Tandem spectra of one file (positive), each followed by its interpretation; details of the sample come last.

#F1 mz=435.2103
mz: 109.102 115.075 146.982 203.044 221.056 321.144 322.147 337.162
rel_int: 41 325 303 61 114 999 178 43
C18H37NaO8P+; most likely C18H37O8P as [M+Na]+. No structure assigned. Retention time: 10.2 min.
Annotated peaks: 321.144 = C12H27NaO6P+ | 203.044 = C6H13NaO4P+ | 146.982 = C2H5NaO4P+ | 115.075 = C6H11O2+ | 109.102 = C8H13+
Candidates for C18H37O8P [M+Na]+, with the chance of each: bis(2-butoxyethyl) 2-(4-oxobutoxy)ethyl phosphate, CCCCOCCOP(=O)(OCCOCCCC)OCCOCCCC=O, p=11% | CCCCOCCOP(=O)(OCCOCCCC)OCCOC(=O)CCC (in silico), p=8% | CCCCOCCOP(=O)(OCCOCCCC)OCCOC(=O)C(C)C (in silico), p=3% | something else, p=78%

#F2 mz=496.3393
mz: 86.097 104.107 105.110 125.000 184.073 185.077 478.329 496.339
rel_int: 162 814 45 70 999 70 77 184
Level 3: LPC 16:0 | C24H50NO7P | [M+H]+. Retention time: 10.2 min.
Annotated peaks: 496.339 = C24H51NO7P+ (precursor) | 478.329 = C24H49NO6P+ | 184.073 = C5H15NO4P+ | 125.000 = C2H6O4P+ | 104.107 = C5H14NO+ | 86.097 = C5H12N+

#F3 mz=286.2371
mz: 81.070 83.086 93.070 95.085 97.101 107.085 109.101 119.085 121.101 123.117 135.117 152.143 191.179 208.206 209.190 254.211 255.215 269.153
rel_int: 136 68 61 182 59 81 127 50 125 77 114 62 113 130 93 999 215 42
C16H32NO3+; most likely C16H31NO3 as [M+H]+. No structure assigned. Retention time: 10.0 min.
Annotated peaks: 254.211 = C15H28NO2+ | 209.190 = C14H25O+ | 208.206 = C14H26N+ | 191.179 = C14H23+ | 152.143 = C10H18N+ | 135.117 = C10H15+ | 123.117 = C9H15+ | 121.101 = C9H13+ | 119.085 = C9H11+ | 109.101 = C8H13+ | 107.085 = C8H11+ | 97.101 = C7H13+ | 95.085 = C7H11+ | 93.070 = C7H9+ | 83.086 = C6H11+ | 81.070 = C6H9+

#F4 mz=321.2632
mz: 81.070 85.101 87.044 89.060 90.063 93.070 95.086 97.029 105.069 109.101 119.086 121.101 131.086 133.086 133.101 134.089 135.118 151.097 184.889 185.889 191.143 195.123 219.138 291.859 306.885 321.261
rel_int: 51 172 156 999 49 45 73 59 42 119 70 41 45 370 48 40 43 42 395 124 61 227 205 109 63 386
C17H37O5+; most likely C17H36O5 as [M+H]+. No structure assigned. Class: Organooxygen compounds. Retention time: 10.0 min.
Annotated peaks: 321.261 = C17H37O5+ (precursor) | 195.123 = C8H19O5+ | 151.097 = C6H15O4+ | 135.118 = C10H15+ | 133.101 = C10H13+ | 131.086 = C10H11+ | 121.101 = C9H13+ | 119.086 = C9H11+ | 109.101 = C8H13+ | 105.069 = C8H9+ | 97.029 = C5H5O2+ | 95.086 = C7H11+ | 93.070 = C7H9+ | 87.044 = C4H7O2+ | 85.101 = C6H13+ | 81.070 = C6H9+
Candidates for C17H36O5 [M+H]+, with the chance of each: 2-[2-[2-(2-nonoxyethoxy)ethoxy]ethoxy]ethanol, CCCCCCCCCOCCOCCOCCOCCO, p=35% | something else, p=65%

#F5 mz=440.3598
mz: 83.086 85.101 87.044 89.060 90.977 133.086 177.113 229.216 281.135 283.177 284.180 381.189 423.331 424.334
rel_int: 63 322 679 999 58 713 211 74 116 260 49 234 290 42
C22H50NO7+; most likely C22H46O7 as [M+NH4]+. No structure assigned. Retention time: 10.2 min.
Annotated peaks: 423.331 = C22H47O7+ | 283.177 = C12H27O7+ | 229.216 = C14H29O2+ | 177.113 = C8H17O4+ | 133.086 = C6H13O3+ | 89.060 = C4H9O2+ | 87.044 = C4H7O2+ | 85.101 = C6H13+ | 83.086 = C6H11+
Candidates for C22H46O7 [M+NH4]+, with the chance of each: CCCCCCCCCCOCCOCCOCCOCCOCCOCCO, p=47% | CC(C)CCCCCCCOCCOCCOCCOCCOCCOCCO, p=4% | something else, p=49%

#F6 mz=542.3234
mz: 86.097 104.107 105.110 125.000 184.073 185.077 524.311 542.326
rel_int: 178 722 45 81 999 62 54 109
lysophosphatidylcholine; LPC 20:5; C28H48NO7P; [M+H]+. Retention time: 9.8 min.
Annotated peaks: 542.326 = C28H49NO7P+ (precursor) | 524.311 = C28H47NO6P+ | 184.073 = C5H15NO4P+ | 125.000 = C2H6O4P+ | 104.107 = C5H14NO+ | 86.097 = C5H12N+

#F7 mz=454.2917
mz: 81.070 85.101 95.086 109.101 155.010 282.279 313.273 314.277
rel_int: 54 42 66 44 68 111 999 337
lysophosphatidylethanolamine; LPE 16:0; C21H44NO7P; [M+H]+. The spectrum gives chain length, not branching or attachment site. Retention time: 10.2 min.
Annotated peaks: 313.273 = C19H37O3+ | 282.279 = C18H36NO+ | 155.010 = C3H8O5P+ | 109.101 = C8H13+ | 95.086 = C7H11+ | 85.101 = C6H13+ | 81.070 = C6H9+

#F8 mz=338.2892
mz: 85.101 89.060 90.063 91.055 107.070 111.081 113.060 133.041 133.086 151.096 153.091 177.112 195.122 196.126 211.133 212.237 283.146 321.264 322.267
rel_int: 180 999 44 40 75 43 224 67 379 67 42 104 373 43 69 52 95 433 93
C17H40NO5+; most likely C17H36O5 as [M+NH4]+. No structure assigned. Retention time: 10.0 min.
Annotated peaks: 321.264 = C17H37O5+ | 212.237 = C14H30N+ | 195.122 = C8H19O5+ | 153.091 = C9H13O2+ | 151.096 = C6H15O4+ | 113.060 = C6H9O2+ | 111.081 = C7H11O+ | 107.070 = C4H11O3+ | 91.055 = C7H7+ | 85.101 = C6H13+
Candidates for C17H36O5 [M+NH4]+, with the chance of each: 2-[2-[2-(2-nonoxyethoxy)ethoxy]ethoxy]ethanol, CCCCCCCCCOCCOCCOCCOCCO, p=34% | 2-[2-[2-[2-(7-methyloctoxy)ethoxy]ethoxy]ethoxy]ethanol, CC(C)CCCCCCOCCOCCOCCOCCO, p=6% | something else, p=60%

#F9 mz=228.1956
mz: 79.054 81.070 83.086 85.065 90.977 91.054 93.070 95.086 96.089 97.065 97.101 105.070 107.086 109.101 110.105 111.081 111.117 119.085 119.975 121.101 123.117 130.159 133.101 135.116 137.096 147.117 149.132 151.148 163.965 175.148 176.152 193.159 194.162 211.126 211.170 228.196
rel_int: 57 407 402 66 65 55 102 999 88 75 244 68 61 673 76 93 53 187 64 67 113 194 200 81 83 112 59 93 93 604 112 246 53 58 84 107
The ion is C13H26NO2+. Retention time: 9.9 min.
Annotated peaks: 228.196 = C13H26NO2+ (precursor) | 211.170 = C13H23O2+ | 193.159 = C13H21O+ | 175.148 = C13H19+ | 151.148 = C11H19+ | 149.132 = C11H17+ | 147.117 = C11H15+ | 135.116 = C10H15+ | 133.101 = C10H13+ | 130.159 = C8H20N+ | 123.117 = C9H15+ | 121.101 = C9H13+ | 119.085 = C9H11+ | 111.117 = C8H15+ | 111.081 = C7H11O+ | 109.101 = C8H13+ | 107.086 = C8H11+ | 105.070 = C8H9+ | 97.101 = C7H13+ | 97.065 = C6H9O+ | 95.086 = C7H11+ | 93.070 = C7H9+ | 91.054 = C7H7+ | 85.065 = C5H9O+ | 83.086 = C6H11+ | 81.070 = C6H9+ | 79.054 = C6H7+

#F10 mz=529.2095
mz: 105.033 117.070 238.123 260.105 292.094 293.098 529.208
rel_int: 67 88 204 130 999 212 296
C32H30N2O4, [M+Na]+: Asperphenamate or an isomer (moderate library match). C(c1ccccc1)C(NC(=O)c1ccccc1)C(=O)OCC(Cc1ccccc1)NC(=O)c1ccccc1. Retention time: 10.1 min.
Annotated peaks: 529.208 = C32H30N2NaO4+ (precursor) | 292.094 = C16H15NNaO3+ | 260.105 = C16H15NNaO+ | 238.123 = C16H16NO+ | 117.070 = C9H9+ | 105.033 = C7H5O+

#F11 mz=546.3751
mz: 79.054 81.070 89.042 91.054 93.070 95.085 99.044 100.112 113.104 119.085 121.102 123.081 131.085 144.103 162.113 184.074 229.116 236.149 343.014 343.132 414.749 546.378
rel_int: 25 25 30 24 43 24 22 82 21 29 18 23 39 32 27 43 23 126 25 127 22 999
Level 3: LDGTS 22:6 | C32H51NO6 | [M+H]+. Retention time: 10.0 min.
Annotated peaks: 546.378 = C32H52NO6+ (precursor) | 236.149 = C10H22NO5+ | 162.113 = C7H16NO3+ | 144.103 = C7H14NO2+ | 131.085 = C10H11+ | 123.081 = C8H11O+ | 121.102 = C9H13+ | 119.085 = C9H11+ | 100.112 = C6H14N+ | 99.044 = C5H7O2+ | 95.085 = C7H11+ | 93.070 = C7H9+ | 91.054 = C7H7+ | 81.070 = C6H9+ | 79.054 = C6H7+

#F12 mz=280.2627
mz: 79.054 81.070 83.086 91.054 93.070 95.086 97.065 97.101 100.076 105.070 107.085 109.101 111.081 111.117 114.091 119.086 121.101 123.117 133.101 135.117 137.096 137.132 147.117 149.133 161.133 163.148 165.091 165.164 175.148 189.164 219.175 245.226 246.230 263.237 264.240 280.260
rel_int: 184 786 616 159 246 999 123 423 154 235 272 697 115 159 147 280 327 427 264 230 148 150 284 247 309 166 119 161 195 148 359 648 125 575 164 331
The ion is C18H34NO+. Retention time: 10.0 min.
Annotated peaks: 263.237 = C18H31O+ | 245.226 = C18H29+ | 165.164 = C12H21+ | 163.148 = C12H19+ | 149.133 = C11H17+ | 147.117 = C11H15+ | 137.132 = C10H17+ | 137.096 = C9H13O+ | 135.117 = C10H15+ | 133.101 = C10H13+ | 123.117 = C9H15+ | 121.101 = C9H13+ | 119.086 = C9H11+ | 114.091 = C6H12NO+ | 111.117 = C8H15+ | 111.081 = C7H11O+ | 109.101 = C8H13+ | 107.085 = C8H11+ | 105.070 = C8H9+ | 100.076 = C5H10NO+ | 97.101 = C7H13+ | 97.065 = C6H9O+ | 95.086 = C7H11+ | 93.070 = C7H9+ | 91.054 = C7H7+ | 83.086 = C6H11+ | 81.070 = C6H9+ | 79.054 = C6H7+

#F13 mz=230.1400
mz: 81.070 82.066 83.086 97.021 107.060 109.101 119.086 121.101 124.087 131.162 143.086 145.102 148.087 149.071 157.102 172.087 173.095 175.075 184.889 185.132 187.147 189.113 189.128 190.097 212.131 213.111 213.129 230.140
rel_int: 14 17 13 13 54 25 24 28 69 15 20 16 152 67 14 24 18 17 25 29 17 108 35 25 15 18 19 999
The ion is C12H16N5+. Class: Diazines. Retention time: 9.9 min.
Annotated peaks: 230.140 = C12H16N5+ (precursor) | 189.113 = C10H13N4+ | 173.095 = C10H11N3+• | 172.087 = C10H10N3+ | 148.087 = C8H10N3+ | 124.087 = C6H10N3+ | 121.101 = C9H13+ | 119.086 = C9H11+ | 109.101 = C8H13+ | 107.060 = C6H7N2+ | 83.086 = C6H11+ | 82.066 = C5H8N+ | 81.070 = C6H9+

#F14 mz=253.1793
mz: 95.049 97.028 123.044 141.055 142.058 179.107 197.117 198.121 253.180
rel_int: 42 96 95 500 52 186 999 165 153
C15H25O3+; most likely C15H24O3 as [M+H]+. No structure assigned. Retention time: 9.9 min.
Annotated peaks: 253.180 = C15H25O3+ (precursor) | 197.117 = C11H17O3+ | 179.107 = C11H15O2+ | 141.055 = C7H9O3+ | 123.044 = C7H7O2+ | 97.028 = C5H5O2+ | 95.049 = C6H7O+
Candidates for C15H24O3 [M+H]+, with the chance of each: 5,7-ditert-butyl-8-oxabicyclo[3.2.1]octane-3,6-dione, CC(C)(C)C1C(=O)C2(C(C)(C)C)CC(=O)CC1O2, p=9% | CC(C)(C)CC(=O)C=CC=CC(=O)OC(C)(C)C (in silico), p=4% | something else, p=87%

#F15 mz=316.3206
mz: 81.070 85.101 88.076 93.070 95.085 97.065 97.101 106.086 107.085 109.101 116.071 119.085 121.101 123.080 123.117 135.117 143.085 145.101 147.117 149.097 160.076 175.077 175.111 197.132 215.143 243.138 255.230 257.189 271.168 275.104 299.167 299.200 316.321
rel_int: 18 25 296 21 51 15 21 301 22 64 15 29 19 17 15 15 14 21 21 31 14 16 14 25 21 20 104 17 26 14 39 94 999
The ion is C19H42NO2+. Retention time: 9.8 min.
Annotated peaks: 316.321 = C19H42NO2+ (precursor) | 135.117 = C10H15+ | 123.117 = C9H15+ | 121.101 = C9H13+ | 109.101 = C8H13+ | 107.085 = C8H11+ | 97.101 = C7H13+ | 97.065 = C6H9O+ | 95.085 = C7H11+ | 93.070 = C7H9+ | 85.101 = C6H13+ | 81.070 = C6H9+

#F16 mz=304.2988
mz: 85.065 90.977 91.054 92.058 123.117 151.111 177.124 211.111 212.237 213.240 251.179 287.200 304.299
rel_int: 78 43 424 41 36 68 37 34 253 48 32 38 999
The ion is C21H38N+. Retention time: 10.2 min.
Annotated peaks: 304.299 = C21H38N+ (precursor) | 212.237 = C14H30N+ | 123.117 = C9H15+ | 91.054 = C7H7+

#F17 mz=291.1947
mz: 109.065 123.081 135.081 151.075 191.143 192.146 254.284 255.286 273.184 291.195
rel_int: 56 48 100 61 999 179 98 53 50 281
The ion is C18H27O3+. Retention time: 9.9 min.
Annotated peaks: 291.195 = C18H27O3+ (precursor) | 273.184 = C18H25O2+ | 191.143 = C13H19O+ | 151.075 = C9H11O2+ | 135.081 = C9H11O+ | 123.081 = C8H11O+ | 109.065 = C7H9O+

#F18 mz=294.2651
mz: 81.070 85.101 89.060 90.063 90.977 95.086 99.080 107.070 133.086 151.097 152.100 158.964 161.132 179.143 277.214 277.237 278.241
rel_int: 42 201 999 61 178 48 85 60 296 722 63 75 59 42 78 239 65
C15H36NO4+; most likely C15H32O4 as [M+NH4]+. No structure assigned. Retention time: 10.0 min.
Annotated peaks: 277.237 = C15H33O4+ | 161.132 = C12H17+ | 151.097 = C6H15O4+ | 107.070 = C4H11O3+ | 99.080 = C6H11O+ | 95.086 = C7H11+ | 85.101 = C6H13+ | 81.070 = C6H9+
Candidates for C15H32O4 [M+NH4]+, with the chance of each: 2-[2-(2-nonoxyethoxy)ethoxy]ethanol, CCCCCCCCCOCCOCCOCCO, p=45% | 2-[2-[2-(7-methyloctoxy)ethoxy]ethoxy]ethanol, CC(C)CCCCCCOCCOCCOCCO, p=4% | something else, p=51%

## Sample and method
Source given for the study: environmental samples
Instrument: Q Exactive
Preparation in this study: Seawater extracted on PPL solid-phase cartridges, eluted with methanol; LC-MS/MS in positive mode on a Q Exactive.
Sample: method: positive mode; material: seawater dissolved organic matter; extract: PPL solid-phase extraction
Project: Marine DOM Hawaii K-Bay Survey
Tags: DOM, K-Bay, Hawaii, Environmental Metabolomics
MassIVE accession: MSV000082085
